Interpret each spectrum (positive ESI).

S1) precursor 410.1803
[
269.117: 218 (C17H17O3+)
283.133: 197 (C18H19O3+)
285.149: 182 (C18H21O3+)
287.128: 207 (C17H19O4+)
297.113: 197 (C18H17O4+)
301.144: 323 (C18H21O4+)
311.128: 210 (C19H19O4+ loss of CH9NO4)
315.123: 294 (C18H19O5+ loss of C2H9NO3)
329.138: 536 (C19H21O5+ loss of CH7NO3)
329.175: 177
347.149: 586 (C19H23O6+ loss of CH5NO2)
357.133: 449 (C20H21O6+ loss of 2 H2O + NH3)
357.171: 225
375.144: 999 (C20H23O7+ loss of H2O + NH3)
375.182: 299
392.174: 220
393.153: 936
410.180: 323 (C20H28NO8+ precursor)
]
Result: C20H28NO8+; most likely C20H24O8 as [M+NH4]+. No structure assigned. Elutes at 5.4 min.

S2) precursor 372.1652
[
217.086: 269
231.102: 373 (C14H15O3+)
245.118: 347 (C15H17O3+)
249.112: 326 (C14H17O4+)
259.097: 328 (C15H15O4+)
263.127: 330 (C15H19O4+)
277.108: 443 (C15H17O5+ loss of C2H9NO3)
291.123: 586 (C16H19O5+ loss of CH7NO3)
291.159: 323
295.118: 282 (C15H19O6+ loss of C2H7NO2)
305.102: 294 (C16H17O6+ loss of CH9NO2)
309.134: 565 (C16H21O6+ loss of CH5NO2)
319.118: 476 (C17H19O6+ loss of 2 H2O + NH3)
319.155: 458
323.112: 441 (C16H19O7+ loss of CH7NO)
337.129: 999 (C17H21O7+ loss of H2O + NH3)
337.165: 528
355.139: 584 (C17H23O8+ loss of NH3)
]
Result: C17H26NO8+; most likely C17H22O8 as [M+NH4]+. No structure assigned. Elutes at 5.4 min.

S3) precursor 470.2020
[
269.118: 302
283.134: 357
287.128: 282 (C17H19O4+)
311.128: 391 (C19H19O4+)
315.124: 300
329.139: 539 (C19H21O5+)
343.155: 312 (C20H23O5+)
357.134: 421 (C20H21O6+)
371.149: 414 (C21H23O6+ loss of CH9NO4)
375.145: 386 (C20H23O7+ loss of C2H9NO3)
389.160: 759 (C21H25O7+ loss of CH7NO3)
403.141: 398 (C21H23O8+ loss of CH9NO2)
407.176: 461
417.151: 708
421.153: 319
435.167: 999 (C22H27O9+ loss of H2O + NH3)
453.183: 396
470.205: 574 (C22H32NO10+ precursor)
]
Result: The ion is C22H32NO10+. Elutes at 5.4 min.

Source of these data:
Source given for the study: environmental samples
Acquired on: Q Exactive
Preparation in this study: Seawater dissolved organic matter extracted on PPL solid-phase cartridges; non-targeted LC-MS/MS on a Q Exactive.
Extract: PPL solid-phase extraction
Material: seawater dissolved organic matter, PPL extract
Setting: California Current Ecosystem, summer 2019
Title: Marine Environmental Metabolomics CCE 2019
